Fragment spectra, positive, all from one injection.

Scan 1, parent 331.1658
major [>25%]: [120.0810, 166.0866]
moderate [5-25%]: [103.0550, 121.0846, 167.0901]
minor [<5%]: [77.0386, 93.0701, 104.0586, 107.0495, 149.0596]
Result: Ion formula C18H23N2O4+; adduct and structure open. Estimated probability 1.00. Elutes at 3.8 min.
Annotated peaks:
166.0866: C9H12NO2+
120.0810: C8H10N+
103.0550: C8H7+

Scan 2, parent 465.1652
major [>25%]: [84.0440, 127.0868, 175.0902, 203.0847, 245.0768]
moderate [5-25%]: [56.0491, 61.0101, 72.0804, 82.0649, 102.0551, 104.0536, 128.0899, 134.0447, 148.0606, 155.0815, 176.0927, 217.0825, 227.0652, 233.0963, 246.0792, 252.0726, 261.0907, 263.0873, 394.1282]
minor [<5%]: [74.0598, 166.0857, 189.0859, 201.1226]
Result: C17H29N4O9S+; most likely C17H28N4O9S as [M+H]+. No structure assigned. Estimated probability 0.94. Elutes at 3.8 min.
Possible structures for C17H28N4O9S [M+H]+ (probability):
CSCCC(NC(=O)C(C)N)C(=O)NC(CCC(=O)O)C(=O)NC(CC(=O)O)C(=O)O (in silico) (18%)
something else (82%)
Annotated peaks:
394.1282: C14H24N3O8S+ loss of C3H5NO
263.0873: C9H15N2O7+
261.0907: C10H17N2O4S+
252.0726: C8H14NO8+
245.0768: C9H13N2O6+
217.0825: C8H13N2O5+
203.0847: C8H15N2O2S+
175.0902: C7H15N2OS+
155.0815: C7H11N2O2+
148.0606: C5H10NO4+
134.0447: C4H8NO4+
127.0868: C6H11N2O+
104.0536: C4H10NS+
102.0551: C4H8NO2+
84.0440: C4H6NO+
82.0649: C5H8N+
72.0804: C4H10N+
61.0101: C2H5S+
56.0491: C3H6N+

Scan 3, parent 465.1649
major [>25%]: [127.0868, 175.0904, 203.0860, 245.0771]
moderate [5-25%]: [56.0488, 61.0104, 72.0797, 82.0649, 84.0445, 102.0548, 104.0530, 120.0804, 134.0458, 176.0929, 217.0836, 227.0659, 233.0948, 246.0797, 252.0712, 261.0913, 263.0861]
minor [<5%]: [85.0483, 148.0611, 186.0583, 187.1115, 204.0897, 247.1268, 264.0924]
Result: C17H29N4O9S+; most likely C17H28N4O9S as [M+H]+. No structure assigned. Likely class: Polypeptides. Estimated probability 0.99. Elutes at 3.8 min.
Possible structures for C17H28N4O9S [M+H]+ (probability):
CSCCC(NC(=O)C(C)N)C(=O)NC(CCC(=O)O)C(=O)NC(CC(=O)O)C(=O)O (in silico) (17%)
something else (83%)
Annotated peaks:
261.0913: C10H17N2O4S+
252.0712: C8H14NO8+
245.0771: C9H13N2O6+
227.0659: C9H11N2O5+
175.0904: C7H15N2OS+
134.0458: C4H8NO4+
127.0868: C6H11N2O+
120.0804: C8H10N+
104.0530: C4H10NS+
102.0548: C4H8NO2+
84.0445: C4H6NO+
82.0649: C5H8N+
61.0104: C2H5S+
56.0488: C3H6N+

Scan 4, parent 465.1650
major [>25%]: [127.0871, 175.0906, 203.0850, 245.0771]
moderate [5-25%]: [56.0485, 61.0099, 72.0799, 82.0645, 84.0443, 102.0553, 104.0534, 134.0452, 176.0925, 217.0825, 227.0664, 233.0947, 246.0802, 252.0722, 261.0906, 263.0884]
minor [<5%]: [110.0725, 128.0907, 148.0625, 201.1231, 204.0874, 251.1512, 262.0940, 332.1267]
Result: C17H29N4O9S+; most likely C17H28N4O9S as [M+H]+. No structure assigned. Estimated probability 0.94. Elutes at 3.9 min.
Possible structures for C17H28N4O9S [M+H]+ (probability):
CSCCC(NC(=O)C(C)N)C(=O)NC(CCC(=O)O)C(=O)NC(CC(=O)O)C(=O)O (in silico) (18%)
something else (82%)
Annotated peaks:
263.0884: C9H15N2O7+
261.0906: C10H17N2O4S+
252.0722: C8H14NO8+
245.0771: C9H13N2O6+
227.0664: C9H11N2O5+
217.0825: C8H13N2O5+
175.0906: C7H15N2OS+
134.0452: C4H8NO4+
127.0871: C6H11N2O+
104.0534: C4H10NS+
102.0553: C4H8NO2+
84.0443: C4H6NO+
82.0645: C5H8N+
61.0099: C2H5S+

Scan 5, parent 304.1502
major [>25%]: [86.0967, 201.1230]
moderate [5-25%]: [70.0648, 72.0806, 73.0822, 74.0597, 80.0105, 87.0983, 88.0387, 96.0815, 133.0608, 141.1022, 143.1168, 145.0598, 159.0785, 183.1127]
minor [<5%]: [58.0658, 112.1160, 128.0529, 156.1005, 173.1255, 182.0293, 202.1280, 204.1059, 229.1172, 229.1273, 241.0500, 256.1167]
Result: C12H22N3O6+; most likely C12H21N3O6 as [M+H]+. No structure assigned. Estimated probability 0.95. Elutes at 3.9 min.
Possible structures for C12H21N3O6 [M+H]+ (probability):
Asp-Ile-Gly, CCC(C)C(NC(=O)C(N)CC(=O)O)C(=O)NCC(=O)O (50%)
something else (50%)
Annotated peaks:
201.1230: C9H17N2O3+
183.1127: C9H15N2O2+
141.1022: C7H13N2O+
133.0608: C4H9N2O3+
96.0815: C6H10N+
88.0387: C3H6NO2+
86.0967: C5H12N+
74.0597: C3H8NO+
72.0806: C4H10N+
70.0648: C4H8N+
58.0658: C3H8N+

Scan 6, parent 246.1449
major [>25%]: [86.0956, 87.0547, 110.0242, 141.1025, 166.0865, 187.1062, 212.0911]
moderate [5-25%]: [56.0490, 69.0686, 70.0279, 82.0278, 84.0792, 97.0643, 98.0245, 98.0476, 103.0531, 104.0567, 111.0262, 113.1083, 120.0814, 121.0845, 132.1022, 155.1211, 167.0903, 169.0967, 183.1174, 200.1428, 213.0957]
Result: C10H20N3O4+; most likely C10H19N3O4 as [M+H]+. No structure assigned. Likely class: Carboxylic acids and derivatives. Estimated probability 0.97. Elutes at 3.9 min.
Possible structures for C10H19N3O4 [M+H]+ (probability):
Asparaginyl-Isoleucine, CCC(C)C(NC(=O)C(N)CC(N)=O)C(=O)O (8%)
Asn-Leu, CC(C)CC(NC(=O)C(N)CC(N)=O)C(=O)O (6%)
something else (86%)
Annotated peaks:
169.0967: C8H13N2O2+ loss of C2H7NO2
166.0865: C9H12NO2+ loss of CH8N2O2
141.1025: C7H13N2O+
132.1022: C6H14NO2+
120.0814: C8H10N+
113.1083: C6H13N2+
110.0242: C5H4NO2+
98.0245: C4H4NO2+
97.0643: C6H9O+
87.0547: C3H7N2O+
86.0956: C5H12N+
70.0279: C3H4NO+
56.0490: C3H6N+

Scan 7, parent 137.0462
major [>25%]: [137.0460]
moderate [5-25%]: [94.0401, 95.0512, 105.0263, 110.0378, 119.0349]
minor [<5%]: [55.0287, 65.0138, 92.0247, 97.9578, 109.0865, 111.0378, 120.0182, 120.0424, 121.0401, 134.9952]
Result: C5H5N4O+; most likely C5H4N4O as [M+H]+. No structure assigned. Estimated probability 0.92. Elutes at 3.9 min.
Possible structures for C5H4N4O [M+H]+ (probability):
Hypoxanthine, Oc1ncnc2nc[nH]c12 (13%)
Allopurinol, Oc1ncnc2n[nH]cc12 (9%)
2-Hydroxypurine, O=c1ncc2[nH]cnc2[nH]1 (3%)
something else (75%)
Annotated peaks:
137.0460: C5H5N4O+ precursor
120.0424: C5H4N4+•
119.0349: C5H3N4+ loss of H2O
94.0401: C4H4N3+ loss of HNCO
92.0247: C4H2N3+ loss of CH3NO
65.0138: C3HN2+ loss of C2H4N2O
55.0287: C2H3N2+ loss of C3H2N2O

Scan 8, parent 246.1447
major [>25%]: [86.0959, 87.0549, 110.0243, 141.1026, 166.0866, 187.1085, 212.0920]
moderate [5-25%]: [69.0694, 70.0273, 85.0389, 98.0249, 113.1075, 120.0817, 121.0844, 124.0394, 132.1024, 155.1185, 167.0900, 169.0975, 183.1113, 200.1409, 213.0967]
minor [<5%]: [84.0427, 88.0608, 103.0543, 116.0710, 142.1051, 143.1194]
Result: C10H20N3O4+; most likely C10H19N3O4 as [M+H]+. No structure assigned. Estimated probability 0.99. Elutes at 3.9 min.
Possible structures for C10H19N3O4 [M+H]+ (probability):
Asparaginyl-Isoleucine, CCC(C)C(NC(=O)C(N)CC(N)=O)C(=O)O (8%)
Asn-Leu, CC(C)CC(NC(=O)C(N)CC(N)=O)C(=O)O (6%)
something else (86%)
Annotated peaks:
187.1085: C8H15N2O3+ loss of C2H5NO
169.0975: C8H13N2O2+ loss of C2H7NO2
166.0866: C9H12NO2+ loss of CH8N2O2
155.1185: C8H15N2O+ loss of C2H5NO3
141.1026: C7H13N2O+
132.1024: C6H14NO2+
124.0394: C6H6NO2+
120.0817: C8H10N+
113.1075: C6H13N2+
110.0243: C5H4NO2+
87.0549: C3H7N2O+
86.0959: C5H12N+
85.0389: C3H5N2O+
69.0694: C5H9+

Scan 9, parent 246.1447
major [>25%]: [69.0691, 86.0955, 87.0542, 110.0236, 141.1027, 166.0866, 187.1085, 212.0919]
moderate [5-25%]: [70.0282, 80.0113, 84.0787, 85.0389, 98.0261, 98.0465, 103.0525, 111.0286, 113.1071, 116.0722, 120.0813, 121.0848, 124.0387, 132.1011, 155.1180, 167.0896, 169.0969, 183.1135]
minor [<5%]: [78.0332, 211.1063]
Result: C10H20N3O4+; most likely C10H19N3O4 as [M+H]+. No structure assigned. Estimated probability 0.98. Elutes at 3.9 min.
Possible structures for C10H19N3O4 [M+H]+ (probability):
Asparaginyl-Isoleucine, CCC(C)C(NC(=O)C(N)CC(N)=O)C(=O)O (8%)
Asn-Leu, CC(C)CC(NC(=O)C(N)CC(N)=O)C(=O)O (6%)
something else (86%)
Annotated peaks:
187.1085: C8H15N2O3+ loss of C2H5NO
183.1135: C9H15N2O2+ loss of CH5NO2
169.0969: C8H13N2O2+ loss of C2H7NO2
166.0866: C9H12NO2+ loss of CH8N2O2
155.1180: C8H15N2O+ loss of C2H5NO3
141.1027: C7H13N2O+
124.0387: C6H6NO2+
120.0813: C8H10N+
113.1071: C6H13N2+
110.0236: C5H4NO2+
85.0389: C3H5N2O+
78.0332: C5H4N+
70.0282: C3H4NO+
69.0691: C5H9+

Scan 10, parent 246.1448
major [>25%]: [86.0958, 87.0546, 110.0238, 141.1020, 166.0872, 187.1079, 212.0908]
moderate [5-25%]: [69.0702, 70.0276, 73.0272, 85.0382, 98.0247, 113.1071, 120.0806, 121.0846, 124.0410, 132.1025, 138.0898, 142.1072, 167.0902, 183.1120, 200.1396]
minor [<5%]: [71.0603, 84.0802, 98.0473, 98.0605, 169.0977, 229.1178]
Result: C10H20N3O4+; most likely C10H19N3O4 as [M+H]+. No structure assigned. Estimated probability 0.97. Elutes at 3.9 min.
Possible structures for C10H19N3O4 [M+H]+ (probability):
Asparaginyl-Isoleucine, CCC(C)C(NC(=O)C(N)CC(N)=O)C(=O)O (8%)
Asn-Leu, CC(C)CC(NC(=O)C(N)CC(N)=O)C(=O)O (6%)
something else (86%)
Annotated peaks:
229.1178: C10H17N2O4+ loss of NH3
200.1396: C9H18N3O2+ loss of CH2O2
187.1079: C8H15N2O3+ loss of C2H5NO
169.0977: C8H13N2O2+ loss of C2H7NO2
166.0872: C9H12NO2+ loss of CH8N2O2
141.1020: C7H13N2O+
132.1025: C6H14NO2+
120.0806: C8H10N+
113.1071: C6H13N2+
110.0238: C5H4NO2+
98.0605: C5H8NO+
98.0247: C4H4NO2+
87.0546: C3H7N2O+
86.0958: C5H12N+
84.0802: C5H10N+
71.0603: C3H7N2+
69.0702: C5H9+

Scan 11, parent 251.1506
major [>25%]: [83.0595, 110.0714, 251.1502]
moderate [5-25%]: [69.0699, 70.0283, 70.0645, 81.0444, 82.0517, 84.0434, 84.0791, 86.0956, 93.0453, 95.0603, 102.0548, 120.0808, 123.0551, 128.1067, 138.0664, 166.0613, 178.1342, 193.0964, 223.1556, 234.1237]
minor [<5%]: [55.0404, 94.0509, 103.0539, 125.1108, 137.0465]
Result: C12H19N4O2+; most likely C12H18N4O2 as [M+H]+. No structure assigned. Estimated probability 0.83. Elutes at 3.9 min.
Possible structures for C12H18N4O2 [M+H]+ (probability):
Cyclo(histidyl-leucyl), CC(C)CC1NC(=O)C(Cc2cnc[nH]2)NC1=O (38%)
CCC(C)C1NC(=O)C(Cc2cnc[nH]2)NC1=O (in silico) (3%)
something else (59%)
Annotated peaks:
251.1502: C12H19N4O2+ precursor
234.1237: C12H16N3O2+ loss of NH3
223.1556: C11H19N4O+ loss of CO
178.1342: C10H16N3+ loss of C2H3NO2
166.0613: C7H8N3O2+ loss of C5H11N
138.0664: C6H8N3O+
137.0465: C5H5N4O+
128.1067: C7H14NO+
123.0551: C6H7N2O+
120.0808: C8H10N+
110.0714: C5H8N3+
102.0548: C4H8NO2+
95.0603: C5H7N2+
93.0453: C5H5N2+
86.0956: C5H12N+
81.0444: C4H5N2+
70.0645: C4H8N+
70.0283: C3H4NO+
69.0699: C5H9+

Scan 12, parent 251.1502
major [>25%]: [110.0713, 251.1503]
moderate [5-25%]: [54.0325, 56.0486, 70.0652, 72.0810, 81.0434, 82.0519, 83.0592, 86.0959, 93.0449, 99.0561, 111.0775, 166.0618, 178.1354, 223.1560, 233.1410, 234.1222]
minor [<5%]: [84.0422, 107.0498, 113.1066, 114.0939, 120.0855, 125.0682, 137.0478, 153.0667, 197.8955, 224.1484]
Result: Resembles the [M+H]+ spectrum of Cyclo(his-pro) (O=C1NC(Cc2cnc[nH]2)C(=O)N2CCCC12, m/z 235.1190); the precursor differs by +CH4. 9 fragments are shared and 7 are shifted. Ion C12H19N4O2+, neutral C12H18N4O2. The scaffold is a hypothesis. Elutes at 3.9 min.
Annotated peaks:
251.1503: C12H19N4O2+ precursor
233.1410: C12H17N4O+ loss of H2O
223.1560: C11H19N4O+ loss of CO
166.0618: C7H8N3O2+ loss of C5H11N
153.0667: C7H9N2O2+ loss of C5H10N2
110.0713: C5H8N3+
93.0449: C5H5N2+
86.0959: C5H12N+
72.0810: C4H10N+
70.0652: C4H8N+
56.0486: C3H6N+

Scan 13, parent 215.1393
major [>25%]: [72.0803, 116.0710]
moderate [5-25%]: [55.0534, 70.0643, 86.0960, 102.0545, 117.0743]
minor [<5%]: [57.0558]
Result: Valylproline, C10H18N2O3, [M+H]+, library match (level 2). SMILES OC(=O)C1CCCN1C(=O)C(N)C(C)C. Elutes at 3.9 min.
Annotated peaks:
116.0710: C5H10NO2+ loss of C5H9NO
86.0960: C5H12N+
72.0803: C4H10N+ valine immonium
70.0643: C4H8N+ pyrrolinium (proline/pyrrolidine immonium)
55.0534: C4H7+

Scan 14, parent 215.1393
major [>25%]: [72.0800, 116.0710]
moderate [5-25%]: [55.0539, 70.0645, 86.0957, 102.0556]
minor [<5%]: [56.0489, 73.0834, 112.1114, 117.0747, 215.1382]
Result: [M+H]+ of Valylproline (C10H18N2O3); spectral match. CC(C)C(N)C(=O)N1CCCC1C(=O)O. Elutes at 4.0 min.
Annotated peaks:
215.1382: C10H19N2O3+ precursor
116.0710: C5H10NO2+ loss of C5H9NO
86.0957: C5H12N+
72.0800: C4H10N+ valine immonium
70.0645: C4H8N+ pyrrolinium (proline/pyrrolidine immonium)
55.0539: C4H7+

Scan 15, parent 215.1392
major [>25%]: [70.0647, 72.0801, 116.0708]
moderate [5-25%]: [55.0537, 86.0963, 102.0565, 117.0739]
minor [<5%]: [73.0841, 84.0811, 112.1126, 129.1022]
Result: Neutral formula C10H18N2O3 ([M+H]+); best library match Valylproline, SMILES CC(C)C(N)C(=O)N1CCCC1C(=O)O. Regioisomers cannot be ruled out by MS2. Elutes at 4.0 min.
Annotated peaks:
129.1022: C6H13N2O+ loss of C4H6O2
116.0708: C5H10NO2+ loss of C5H9NO
86.0963: C5H12N+
84.0811: C5H10N+
72.0801: C4H10N+ valine immonium
70.0647: C4H8N+ pyrrolinium (proline/pyrrolidine immonium)
55.0537: C4H7+

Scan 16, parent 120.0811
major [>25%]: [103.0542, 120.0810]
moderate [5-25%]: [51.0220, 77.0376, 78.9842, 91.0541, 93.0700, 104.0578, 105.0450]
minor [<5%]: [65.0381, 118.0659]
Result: Ion formula C8H10N+; adduct and structure open. May be an in-source fragment. Estimated probability 1.00. Elutes at 4.0 min.
Annotated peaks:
120.0810: C8H10N+ precursor
103.0542: C8H7+ loss of NH3
93.0700: C7H9+ loss of HCN
91.0541: C7H7+ loss of CH3N
65.0381: C5H5+ loss of C3H5N

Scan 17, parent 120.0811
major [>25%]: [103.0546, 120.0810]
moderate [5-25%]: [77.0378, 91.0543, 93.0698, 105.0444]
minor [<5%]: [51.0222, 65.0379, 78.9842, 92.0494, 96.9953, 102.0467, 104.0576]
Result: Ion formula C8H10N+; adduct and structure open. May be an in-source fragment. Estimated probability 1.00. Elutes at 4.0 min.
Annotated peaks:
120.0810: C8H10N+ precursor
103.0546: C8H7+ loss of NH3
93.0698: C7H9+ loss of HCN
91.0543: C7H7+ loss of CH3N
77.0378: C6H5+ loss of C2H5N
65.0379: C5H5+ loss of C3H5N
51.0222: C4H3+ loss of C4H7N

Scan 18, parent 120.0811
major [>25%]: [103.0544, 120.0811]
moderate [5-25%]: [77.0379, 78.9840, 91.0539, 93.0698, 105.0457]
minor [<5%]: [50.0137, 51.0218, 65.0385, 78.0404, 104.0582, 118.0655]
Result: Ion formula C8H10N+; adduct and structure open. May be an in-source fragment. Estimated probability 1.00. Elutes at 4.0 min.
Annotated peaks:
120.0811: C8H10N+ precursor
103.0544: C8H7+ loss of NH3
93.0698: C7H9+ loss of HCN
91.0539: C7H7+ loss of CH3N
77.0379: C6H5+ loss of C2H5N

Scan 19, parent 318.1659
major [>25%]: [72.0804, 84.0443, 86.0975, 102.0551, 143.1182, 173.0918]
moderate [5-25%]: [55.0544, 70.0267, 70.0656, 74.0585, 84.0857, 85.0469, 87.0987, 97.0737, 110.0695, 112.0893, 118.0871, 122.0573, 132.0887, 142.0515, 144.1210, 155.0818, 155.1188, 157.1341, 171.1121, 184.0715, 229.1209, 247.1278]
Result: C13H24N3O6+; most likely C13H23N3O6 as [M+H]+. No structure assigned. Estimated probability 0.99. Elutes at 4.0 min.
Possible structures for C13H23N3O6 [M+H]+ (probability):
Ala-Glu-Val, CC(N)C(=O)NC(CCC(=O)O)C(=O)NC(C(=O)O)C(C)C (21%)
Ala-Val-Glu, CC(N)C(=O)NC(C(=O)NC(CCC(=O)O)C(=O)O)C(C)C (5%)
something else (74%)
Annotated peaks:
229.1209: C13H15N3O+•
184.0715: C7H10N3O3+
173.0918: C7H13N2O3+
171.1121: C8H15N2O2+
157.1341: C8H17N2O+
155.1188: C8H15N2O+
155.0818: C7H11N2O2+
143.1182: C7H15N2O+
118.0871: C5H12NO2+
102.0551: C4H8NO2+
86.0975: C5H12N+
84.0443: C4H6NO+
72.0804: C4H10N+
70.0656: C4H8N+
55.0544: C4H7+

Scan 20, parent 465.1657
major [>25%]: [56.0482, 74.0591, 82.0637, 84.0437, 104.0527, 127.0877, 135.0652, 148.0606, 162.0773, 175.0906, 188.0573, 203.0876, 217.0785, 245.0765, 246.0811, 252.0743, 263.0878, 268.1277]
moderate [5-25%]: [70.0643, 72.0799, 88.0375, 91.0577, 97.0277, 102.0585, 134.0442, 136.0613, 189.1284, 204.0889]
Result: C17H29N4O9S+; most likely C17H28N4O9S as [M+H]+. No structure assigned. Estimated probability 0.91. Elutes at 4.1 min.
Possible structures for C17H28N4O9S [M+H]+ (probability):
CSCCC(NC(=O)C(C)N)C(=O)NC(CCC(=O)O)C(=O)NC(CC(=O)O)C(=O)O (in silico) (17%)
something else (83%)
Annotated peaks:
263.0878: C9H15N2O7+
252.0743: C11H12N2O5+•
245.0765: C9H13N2O6+
189.1284: C13H17O+
175.0906: C7H15N2OS+
162.0773: C6H12NO4+
148.0606: C5H10NO4+
136.0613: C4H10NO4+
135.0652: C5H11O4+
134.0442: C4H8NO4+
127.0877: C6H11N2O+
104.0527: C4H10NS+
97.0277: C5H5O2+
91.0577: C4H11S+
84.0437: C4H6NO+
72.0799: C4H10N+
70.0643: C4H8N+

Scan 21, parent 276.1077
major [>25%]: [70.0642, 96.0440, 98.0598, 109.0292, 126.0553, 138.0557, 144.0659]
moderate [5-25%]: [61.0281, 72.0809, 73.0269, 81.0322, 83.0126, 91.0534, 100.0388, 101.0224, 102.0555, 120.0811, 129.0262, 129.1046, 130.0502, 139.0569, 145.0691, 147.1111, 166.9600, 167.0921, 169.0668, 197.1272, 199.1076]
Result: Ion formula C11H18NO7+; adduct and structure open. Estimated probability 0.98. Elutes at 4.1 min.
Possible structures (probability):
N-Acetylmuramic Acid, CC(=O)NC1C(O)OC(CO)C(O)C1OC(C)C(=O)O as [M+H-H2O]+ (36%)
(5-acetamido-3,4,6-trihydroxyoxan-2-yl)methyl prop-2-enoate, C=CC(=O)OCC1OC(O)C(NC(C)=O)C(O)C1O as [M+H]+ (13%)
something else (51%)
Annotated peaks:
167.0921: C6H15O5+
144.0659: C6H10NO3+
138.0557: C7H8NO2+
130.0502: C5H8NO3+
126.0553: C6H8NO2+
120.0811: C8H10N+
109.0292: C6H5O2+
102.0555: C4H8NO2+
100.0388: C4H6NO2+
98.0598: C5H8NO+
96.0440: C5H6NO+
91.0534: C7H7+
83.0126: C4H3O2+
72.0809: C4H10N+
61.0281: C2H5O2+

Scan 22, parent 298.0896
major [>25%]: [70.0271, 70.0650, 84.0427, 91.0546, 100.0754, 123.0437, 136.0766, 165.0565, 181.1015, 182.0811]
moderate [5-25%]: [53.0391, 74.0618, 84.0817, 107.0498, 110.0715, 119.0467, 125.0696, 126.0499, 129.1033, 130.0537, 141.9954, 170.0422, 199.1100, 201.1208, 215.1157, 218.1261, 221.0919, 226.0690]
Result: Ion formula C11H17NNaO7+; adduct and structure open. This ion alone may not settle the call. Estimated probability 0.97. Elutes at 4.1 min.
Annotated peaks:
226.0690: C8H13NNaO5+ loss of C3H4O2
182.0811: C9H12NO3+
170.0422: C5H9NNaO4+
136.0766: C8H10NO+
123.0437: C7H7O2+
119.0467: C6H8NaO+
107.0498: C7H7O+
100.0754: C5H10NO+
91.0546: C7H7+
84.0817: C5H10N+
84.0427: C2H7NNaO+
70.0650: C4H8N+
70.0271: CH5NNaO+
53.0391: C4H5+

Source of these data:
Organism or sample type: Pseudomonas aeruginosa
Mass spectrometer: timsTOF Pro
Run details: extract: methanol; medium: LB medium; time: grown to OD600 about 2; method: reversed-phase C18 LC-MS, ESI positive, timsTOF Pro; material: bacterial cell pellet; strain: isolate ZG302383
Dataset: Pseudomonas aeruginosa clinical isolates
